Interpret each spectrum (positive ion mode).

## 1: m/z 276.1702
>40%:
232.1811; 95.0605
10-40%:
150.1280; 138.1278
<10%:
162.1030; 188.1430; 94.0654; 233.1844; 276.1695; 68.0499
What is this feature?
Ion formula C15H22N3O2+; adduct and structure open. It comes off at 206 s.
Annotated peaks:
  94.0654 C6H8N+
  95.0605 C5H7N2+
  138.1278 C9H16N+
  150.1280 C10H16N+
  162.1030 C9H12N3+
  188.1430 C13H18N+
  232.1811 C14H22N3+
  276.1695 C15H22N3O2+ (precursor)
Ranked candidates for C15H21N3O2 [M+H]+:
  0.12 CCCCCc1cccn1C(Cc1cnc[nH]1)C(=O)O (in silico)
  0.88 other

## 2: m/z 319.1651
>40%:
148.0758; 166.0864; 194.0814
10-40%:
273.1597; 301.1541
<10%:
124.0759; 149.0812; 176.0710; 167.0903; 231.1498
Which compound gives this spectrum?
Likely formula C17H22N2O4 ([M+H]+, ion C17H23N2O4+). It comes off at 217 s.
Annotated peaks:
  124.0759 C7H10NO+
  148.0758 C9H10NO+
  166.0864 C9H12NO2+
  176.0710 C10H10NO2+
  194.0814 C10H12NO3+
  273.1597 C16H21N2O2+
  301.1541 C17H21N2O3+

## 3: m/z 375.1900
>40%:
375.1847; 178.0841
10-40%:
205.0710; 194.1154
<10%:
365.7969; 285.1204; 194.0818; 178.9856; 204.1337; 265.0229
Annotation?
Unknown. It comes off at 201 s.

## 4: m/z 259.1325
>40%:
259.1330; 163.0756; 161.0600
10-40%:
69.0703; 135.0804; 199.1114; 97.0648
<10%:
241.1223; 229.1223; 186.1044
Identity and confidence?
Ion formula C16H19O3+; adduct and structure open. It comes off at 221 s.
Annotated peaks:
  69.0703 C5H9+
  97.0648 C6H9O+
  135.0804 C9H11O+
  161.0600 C10H9O2+
  163.0756 C10H11O2+
  199.1114 C14H15O+
  229.1223 C15H17O2+
  241.1223 C16H17O2+
  259.1330 C16H19O3+ (precursor)

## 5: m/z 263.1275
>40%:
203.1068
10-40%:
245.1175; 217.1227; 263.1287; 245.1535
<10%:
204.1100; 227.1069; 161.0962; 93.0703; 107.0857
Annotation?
Ion formula C15H19O4+; adduct and structure open. It comes off at 218 s.
Annotated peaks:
  93.0703 C7H9+
  107.0857 C8H11+
  161.0962 C11H13O+
  203.1068 C13H15O2+
  217.1227 C14H17O2+
  227.1069 C15H15O2+
  245.1175 C15H17O3+
  263.1287 C15H19O4+ (precursor)

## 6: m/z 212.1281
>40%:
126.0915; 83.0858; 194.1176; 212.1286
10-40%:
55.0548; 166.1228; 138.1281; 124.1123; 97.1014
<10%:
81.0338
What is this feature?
Ion formula C11H18NO3+; adduct and structure open. It comes off at 197 s.
Annotated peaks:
  55.0548 C4H7+
  81.0338 C5H5O+
  83.0858 C6H11+
  97.1014 C7H13+
  124.1123 C8H14N+
  126.0915 C7H12NO+
  138.1281 C9H16N+
  166.1228 C10H16NO+
  194.1176 C11H16NO2+
  212.1286 C11H18NO3+ (precursor)

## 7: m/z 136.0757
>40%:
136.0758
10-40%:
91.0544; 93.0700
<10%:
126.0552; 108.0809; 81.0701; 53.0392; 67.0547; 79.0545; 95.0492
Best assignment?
Ion formula C8H10NO+; adduct and structure open. It comes off at 199 s.
Annotated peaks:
  53.0392 C4H5+
  67.0547 C5H7+
  79.0545 C6H7+
  81.0701 C6H9+
  91.0544 C7H7+
  93.0700 C7H9+
  95.0492 C6H7O+
  108.0809 C7H10N+
  136.0758 C8H10NO+ (precursor)

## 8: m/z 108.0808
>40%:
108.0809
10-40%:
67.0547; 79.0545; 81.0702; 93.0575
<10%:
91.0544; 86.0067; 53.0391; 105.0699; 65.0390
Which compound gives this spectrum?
Ion formula C7H10N+; adduct and structure open. It comes off at 203 s.
Annotated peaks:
  53.0391 C4H5+
  65.0390 C5H5+
  67.0547 C5H7+
  79.0545 C6H7+
  81.0702 C6H9+
  91.0544 C7H7+
  93.0575 C6H7N+•
  108.0809 C7H10N+ (precursor)

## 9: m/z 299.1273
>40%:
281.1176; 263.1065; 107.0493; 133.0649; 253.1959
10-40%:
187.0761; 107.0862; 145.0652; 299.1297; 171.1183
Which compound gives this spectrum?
Tentative: Enterolactone (C18H18O4, [M+H]+), O=C1OCC(Cc2cccc(O)c2)C1Cc1cccc(O)c1, or a close isomer. It comes off at 197 s.
Annotated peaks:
  107.0493 C7H7O+
  133.0649 C9H9O+
  145.0652 C10H9O+
  187.0761 C12H11O2+
  263.1065 C18H15O2+
  281.1176 C18H17O3+
  299.1297 C18H19O4+ (precursor)

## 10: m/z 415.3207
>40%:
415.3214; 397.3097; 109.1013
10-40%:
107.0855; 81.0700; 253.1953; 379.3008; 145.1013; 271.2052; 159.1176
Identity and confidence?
Ion formula C27H43O3+; adduct and structure open. It comes off at 216 s.
Annotated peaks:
  81.0700 C6H9+
  107.0855 C8H11+
  109.1013 C8H13+
  145.1013 C11H13+
  159.1176 C12H15+
  253.1953 C19H25+
  271.2052 C19H27O+
  379.3008 C27H39O+
  397.3097 C27H41O2+
  415.3214 C27H43O3+ (precursor)

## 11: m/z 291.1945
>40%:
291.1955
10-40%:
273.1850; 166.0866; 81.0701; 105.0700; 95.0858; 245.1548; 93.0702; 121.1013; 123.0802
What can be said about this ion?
Ion formula C18H27O3+; adduct and structure open. It comes off at 219 s.
Annotated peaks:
  81.0701 C6H9+
  93.0702 C7H9+
  95.0858 C7H11+
  105.0700 C8H9+
  121.1013 C9H13+
  123.0802 C8H11O+
  245.1548 C16H21O2+
  273.1850 C18H25O2+
  291.1955 C18H27O3+ (precursor)

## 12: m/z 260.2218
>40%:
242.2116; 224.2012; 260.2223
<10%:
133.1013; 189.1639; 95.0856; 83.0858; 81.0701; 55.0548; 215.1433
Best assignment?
Likely formula C14H29NO3 ([M+H]+, ion C14H30NO3+). It comes off at 212 s.
Annotated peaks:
  55.0548 C4H7+
  81.0701 C6H9+
  83.0858 C6H11+
  95.0856 C7H11+
  133.1013 C10H13+
  189.1639 C14H21+
  224.2012 C14H26NO+
  242.2116 C14H28NO2+
  260.2223 C14H30NO3+ (precursor)

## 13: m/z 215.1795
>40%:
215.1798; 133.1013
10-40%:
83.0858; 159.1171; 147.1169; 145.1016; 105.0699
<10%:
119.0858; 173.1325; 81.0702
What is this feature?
Ion formula C16H23+; adduct and structure open. It comes off at 219 s.
Annotated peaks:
  81.0702 C6H9+
  83.0858 C6H11+
  105.0699 C8H9+
  119.0858 C9H11+
  133.1013 C10H13+
  145.1016 C11H13+
  147.1169 C11H15+
  159.1171 C12H15+
  173.1325 C13H17+
  215.1798 C16H23+ (precursor)

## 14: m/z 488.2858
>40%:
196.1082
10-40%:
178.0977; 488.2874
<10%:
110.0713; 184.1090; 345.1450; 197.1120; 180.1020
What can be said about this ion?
No confident match or formula. It comes off at 220 s.

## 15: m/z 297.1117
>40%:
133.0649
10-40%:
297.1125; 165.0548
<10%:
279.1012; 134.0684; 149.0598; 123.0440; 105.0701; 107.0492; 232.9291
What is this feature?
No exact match. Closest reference: Enterolactone, O=C1OCC(Cc2cccc(O)c2)C1Cc1cccc(O)c1 ([M+H-H2O]+ 281.1172), shifted by +15.9949 (+O). That gives C18H17O4+. Reads as an extra oxygen (hydroxylated or oxidized form). The scaffold is a hypothesis. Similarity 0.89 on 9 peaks. It comes off at 217 s.
Annotated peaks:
  105.0701 C8H9+
  107.0492 C7H7O+
  123.0440 C7H7O2+
  133.0649 C9H9O+
  149.0598 C9H9O2+
  165.0548 C9H9O3+
  279.1012 C18H15O3+
  297.1125 C18H17O4+ (precursor)

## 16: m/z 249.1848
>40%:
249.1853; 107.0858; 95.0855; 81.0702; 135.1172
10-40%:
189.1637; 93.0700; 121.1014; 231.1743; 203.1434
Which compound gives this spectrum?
Ion formula C16H25O2+; adduct and structure open. It comes off at 207 s.
Annotated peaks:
  81.0702 C6H9+
  93.0700 C7H9+
  95.0855 C7H11+
  107.0858 C8H11+
  121.1014 C9H13+
  135.1172 C10H15+
  189.1637 C14H21+
  203.1434 C14H19O+
  231.1743 C16H23O+
  249.1853 C16H25O2+ (precursor)

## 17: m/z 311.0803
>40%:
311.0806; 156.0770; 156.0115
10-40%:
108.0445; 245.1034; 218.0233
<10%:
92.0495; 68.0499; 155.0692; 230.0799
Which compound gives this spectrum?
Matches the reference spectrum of Sulfadimethoxine. Formula C12H14N4O4S, ion [M+H]+, structure COc1cc(NS(=O)(=O)c2ccc(N)cc2)nc(OC)n1. Alternative with the same formula: Sulfadoxine (COc1ncnc(NS(=O)(=O)c2ccc(N)cc2)c1OC). It comes off at 219 s.
Annotated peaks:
  92.0495 C6H6N+
  108.0445 C6H6NO+
  156.0115 C6H6NO2S+
  156.0770 C6H10N3O2+
  218.0233 C6H8N3O4S+
  245.1034 C12H13N4O2+
  311.0806 C12H15N4O4S+ (precursor)

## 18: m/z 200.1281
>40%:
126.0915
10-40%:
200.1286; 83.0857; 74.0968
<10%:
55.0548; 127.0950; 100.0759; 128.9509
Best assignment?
Ion formula C10H18NO3+; adduct and structure open. It comes off at 199 s.
Annotated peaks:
  55.0548 C4H7+
  74.0968 C4H12N+
  83.0857 C6H11+
  126.0915 C7H12NO+
  200.1286 C10H18NO3+ (precursor)

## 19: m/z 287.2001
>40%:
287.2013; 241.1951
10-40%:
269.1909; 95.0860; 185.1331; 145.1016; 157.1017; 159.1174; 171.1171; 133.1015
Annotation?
Ion formula C19H27O2+; adduct and structure open. It comes off at 222 s.
Annotated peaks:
  95.0860 C7H11+
  133.1015 C10H13+
  145.1016 C11H13+
  157.1017 C12H13+
  159.1174 C12H15+
  171.1171 C13H15+
  185.1331 C14H17+
  241.1951 C18H25+
  269.1909 C19H25O+
  287.2013 C19H27O2+ (precursor)

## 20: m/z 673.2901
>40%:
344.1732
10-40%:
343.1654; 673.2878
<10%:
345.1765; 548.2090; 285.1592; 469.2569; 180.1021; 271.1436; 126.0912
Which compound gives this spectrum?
Not annotated. It comes off at 204 s.

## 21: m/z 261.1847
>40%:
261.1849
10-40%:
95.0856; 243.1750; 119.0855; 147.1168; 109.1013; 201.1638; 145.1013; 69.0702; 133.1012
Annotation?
The ion is best explained as C17H25O2+. It comes off at 215 s.
Annotated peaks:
  69.0702 C5H9+
  95.0856 C7H11+
  109.1013 C8H13+
  119.0855 C9H11+
  133.1012 C10H13+
  145.1013 C11H13+
  147.1168 C11H15+
  201.1638 C15H21+
  243.1750 C17H23O+
  261.1849 C17H25O2+ (precursor)

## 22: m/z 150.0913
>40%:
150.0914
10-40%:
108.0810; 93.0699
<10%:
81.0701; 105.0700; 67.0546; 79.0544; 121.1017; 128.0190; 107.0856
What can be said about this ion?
Ion formula C9H12NO+; adduct and structure open. It comes off at 220 s.
Annotated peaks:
  67.0546 C5H7+
  79.0544 C6H7+
  81.0701 C6H9+
  93.0699 C7H9+
  105.0700 C8H9+
  107.0856 C8H11+
  108.0810 C7H10N+
  150.0914 C9H12NO+ (precursor)

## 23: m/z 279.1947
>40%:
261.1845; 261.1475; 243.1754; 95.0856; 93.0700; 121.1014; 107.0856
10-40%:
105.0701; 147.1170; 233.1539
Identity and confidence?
Ion formula C17H27O3+; adduct and structure open. It comes off at 215 s.
Annotated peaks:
  93.0700 C7H9+
  95.0856 C7H11+
  105.0701 C8H9+
  107.0856 C8H11+
  121.1014 C9H13+
  147.1170 C11H15+
  233.1539 C15H21O2+
  243.1754 C17H23O+
  261.1845 C17H25O2+

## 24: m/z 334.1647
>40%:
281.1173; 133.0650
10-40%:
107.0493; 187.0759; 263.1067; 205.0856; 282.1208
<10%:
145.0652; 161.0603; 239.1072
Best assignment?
Likely formula C18H20O5 ([M+NH4]+, ion C18H24NO5+). It comes off at 197 s.
Annotated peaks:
  107.0493 C7H7O+
  133.0650 C9H9O+
  145.0652 C10H9O+
  161.0603 C10H9O2+
  187.0759 C12H11O2+
  205.0856 C12H13O3+
  239.1072 C16H15O2+
  263.1067 C18H15O2+
  281.1173 C18H17O3+

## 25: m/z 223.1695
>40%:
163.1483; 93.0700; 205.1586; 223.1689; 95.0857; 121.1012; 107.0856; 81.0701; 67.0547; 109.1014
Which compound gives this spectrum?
Ion formula C14H23O2+; adduct and structure open. It comes off at 208 s.
Annotated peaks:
  67.0547 C5H7+
  81.0701 C6H9+
  93.0700 C7H9+
  95.0857 C7H11+
  107.0856 C8H11+
  109.1014 C8H13+
  121.1012 C9H13+
  163.1483 C12H19+
  205.1586 C14H21O+
  223.1689 C14H23O2+ (precursor)

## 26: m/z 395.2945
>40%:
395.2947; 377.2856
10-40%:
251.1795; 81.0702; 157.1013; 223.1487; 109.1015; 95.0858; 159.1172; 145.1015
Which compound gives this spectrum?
Ion formula C27H39O2+; adduct and structure open. It comes off at 202 s.
Annotated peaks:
  81.0702 C6H9+
  95.0858 C7H11+
  109.1015 C8H13+
  145.1015 C11H13+
  157.1013 C12H13+
  159.1172 C12H15+
  223.1487 C17H19+
  251.1795 C19H23+
  377.2856 C27H37O+
  395.2947 C27H39O2+ (precursor)

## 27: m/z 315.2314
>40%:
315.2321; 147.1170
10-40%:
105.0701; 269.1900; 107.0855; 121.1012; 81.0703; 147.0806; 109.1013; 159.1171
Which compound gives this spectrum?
Ion formula C21H31O2+; adduct and structure open. Likely class: Steroids and steroid derivatives. It comes off at 213 s.
Annotated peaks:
  81.0703 C6H9+
  105.0701 C8H9+
  107.0855 C8H11+
  109.1013 C8H13+
  121.1012 C9H13+
  147.0806 C10H11O+
  147.1170 C11H15+
  159.1171 C12H15+
  269.1900 C19H25O+
  315.2321 C21H31O2+ (precursor)
Ranked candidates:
  0.30 Alfaxalone, CC(=O)C1CCC2C3CCC4CC(O)CCC4(C)C3C(=O)CC12C as [M+H-H2O]+
  0.11 16-Dehydropregnenolone, CC(=O)C1=CCC2C3CC=C4CC(O)CCC4(C)C3CCC12C as [M+H]+
  0.10 21-Hydroxypregnenolone, CC12CCC(O)CC1=CCC1C2CCC2(C)C(C(=O)CO)CCC12 as [M+H-H2O]+
  0.06 CC12CC(=O)C3C(CCC4CC(O)CCC43C)C1CCC2=CCO as [M+H-H2O]+
  0.06 3alpha,20alpha,21-Trihydroxy-5beta-pregnane-11-one, CC12CC(=O)C3C(CCC4CC(O)CCC43C)C1CCC2C(O)CO as [M+H-2H2O]+
  0.37 other

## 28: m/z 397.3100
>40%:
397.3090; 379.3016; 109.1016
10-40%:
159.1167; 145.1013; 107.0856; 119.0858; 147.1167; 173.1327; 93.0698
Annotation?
Ion formula C27H41O2+; adduct and structure open. Likely class: Steroids and steroid derivatives. It comes off at 217 s.
Annotated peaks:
  93.0698 C7H9+
  107.0856 C8H11+
  109.1016 C8H13+
  119.0858 C9H11+
  145.1013 C11H13+
  147.1167 C11H15+
  159.1167 C12H15+
  173.1327 C13H17+
  379.3016 C27H39O+
  397.3090 C27H41O2+ (precursor)

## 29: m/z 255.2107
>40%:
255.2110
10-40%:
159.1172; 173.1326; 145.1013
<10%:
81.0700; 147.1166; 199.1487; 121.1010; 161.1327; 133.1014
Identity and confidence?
Ion formula C19H27+; adduct and structure open. Likely class: Steroids and steroid derivatives. It comes off at 211 s.
Annotated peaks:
  81.0700 C6H9+
  121.1010 C9H13+
  133.1014 C10H13+
  145.1013 C11H13+
  147.1166 C11H15+
  159.1172 C12H15+
  161.1327 C12H17+
  173.1326 C13H17+
  199.1487 C15H19+
  255.2110 C19H27+ (precursor)

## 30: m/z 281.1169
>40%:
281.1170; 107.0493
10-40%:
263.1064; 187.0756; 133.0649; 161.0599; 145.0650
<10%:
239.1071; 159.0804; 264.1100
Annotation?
Ion formula C18H17O3+; adduct and structure open. It comes off at 196 s.
Annotated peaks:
  107.0493 C7H7O+
  133.0649 C9H9O+
  145.0650 C10H9O+
  159.0804 C11H11O+
  161.0599 C10H9O2+
  187.0756 C12H11O2+
  239.1071 C16H15O2+
  263.1064 C18H15O2+
  281.1170 C18H17O3+ (precursor)

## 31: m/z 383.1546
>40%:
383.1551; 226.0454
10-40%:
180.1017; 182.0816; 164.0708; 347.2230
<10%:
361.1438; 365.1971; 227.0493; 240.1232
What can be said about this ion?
Unknown. It comes off at 205 s.

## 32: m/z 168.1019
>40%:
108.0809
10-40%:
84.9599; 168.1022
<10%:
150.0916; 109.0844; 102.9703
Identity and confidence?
Likely formula C9H13NO2 ([M+H]+, ion C9H14NO2+). It comes off at 201 s.
Annotated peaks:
  108.0809 C7H10N+
  150.0916 C9H12NO+
  168.1022 C9H14NO2+ (precursor)

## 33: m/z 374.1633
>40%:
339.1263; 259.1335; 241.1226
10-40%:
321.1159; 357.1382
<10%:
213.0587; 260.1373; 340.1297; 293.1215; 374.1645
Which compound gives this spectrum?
Likely formula C17H24O6S ([M+NH4]+, ion C17H28NO6S+). It comes off at 209 s.
Annotated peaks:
  213.0587 C10H13O3S+
  241.1226 C16H17O2+
  259.1335 C16H19O3+
  293.1215 C16H21O3S+
  321.1159 C17H21O4S+
  339.1263 C17H23O5S+
  357.1382 C17H25O6S+
  374.1645 C17H28NO6S+ (precursor)

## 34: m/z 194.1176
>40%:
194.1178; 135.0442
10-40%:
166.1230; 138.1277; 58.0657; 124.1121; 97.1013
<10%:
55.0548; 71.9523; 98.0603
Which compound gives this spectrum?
Ion formula C11H16NO2+; adduct and structure open. It comes off at 197 s.
Annotated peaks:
  55.0548 C4H7+
  58.0657 C3H8N+
  97.1013 C7H13+
  98.0603 C5H8NO+
  124.1121 C8H14N+
  135.0442 C8H7O2+
  138.1277 C9H16N+
  166.1230 C10H16NO+
  194.1178 C11H16NO2+ (precursor)

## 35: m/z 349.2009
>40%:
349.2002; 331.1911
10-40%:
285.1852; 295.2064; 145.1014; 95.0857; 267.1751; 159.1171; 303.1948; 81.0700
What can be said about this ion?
Likely formula C20H28O5 ([M+H]+, ion C20H29O5+). It comes off at 222 s.
Annotated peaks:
  81.0700 C6H9+
  95.0857 C7H11+
  145.1014 C11H13+
  159.1171 C12H15+
  267.1751 C19H23O+
  285.1852 C19H25O2+
  303.1948 C19H27O3+
  331.1911 C20H27O4+
  349.2002 C20H29O5+ (precursor)

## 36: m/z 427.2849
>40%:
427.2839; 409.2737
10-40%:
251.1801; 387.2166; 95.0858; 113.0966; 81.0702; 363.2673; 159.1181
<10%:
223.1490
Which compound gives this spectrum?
Ion formula C27H39O4+; adduct and structure open. It comes off at 208 s.
Annotated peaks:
  81.0702 C6H9+
  95.0858 C7H11+
  113.0966 C7H13O+
  223.1490 C17H19+
  251.1801 C19H23+
  363.2673 C26H35O+
  409.2737 C27H37O3+
  427.2839 C27H39O4+ (precursor)

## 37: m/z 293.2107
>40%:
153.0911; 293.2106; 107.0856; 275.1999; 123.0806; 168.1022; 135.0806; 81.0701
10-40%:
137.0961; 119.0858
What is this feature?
Ion formula C18H29O3+; adduct and structure open. May be an in-source fragment. It comes off at 215 s.
Annotated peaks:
  81.0701 C6H9+
  107.0856 C8H11+
  119.0858 C9H11+
  123.0806 C8H11O+
  135.0806 C9H11O+
  137.0961 C9H13O+
  153.0911 C9H13O2+
  275.1999 C18H27O2+
  293.2106 C18H29O3+ (precursor)

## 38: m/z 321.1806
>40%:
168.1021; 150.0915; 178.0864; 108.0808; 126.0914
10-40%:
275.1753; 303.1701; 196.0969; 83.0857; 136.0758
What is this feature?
Likely formula C17H24N2O4 ([M+H]+, ion C17H25N2O4+). It comes off at 220 s.
Annotated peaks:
  83.0857 C6H11+
  108.0808 C7H10N+
  126.0914 C7H12NO+
  136.0758 C8H10NO+
  150.0915 C9H12NO+
  168.1021 C9H14NO2+
  178.0864 C10H12NO2+
  196.0969 C10H14NO3+
  275.1753 C16H23N2O2+
  303.1701 C17H23N2O3+

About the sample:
Organism: Rattus norvegicus
Acquired on: Q Exactive
Preparation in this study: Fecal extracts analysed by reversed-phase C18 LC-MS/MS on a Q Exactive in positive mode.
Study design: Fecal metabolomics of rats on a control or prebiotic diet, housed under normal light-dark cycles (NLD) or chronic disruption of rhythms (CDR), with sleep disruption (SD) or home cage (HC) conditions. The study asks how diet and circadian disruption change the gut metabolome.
Setting: normal light-dark cycle
Material: feces
Treatment: control diet
Title: ONR Primary - Rat - fecal
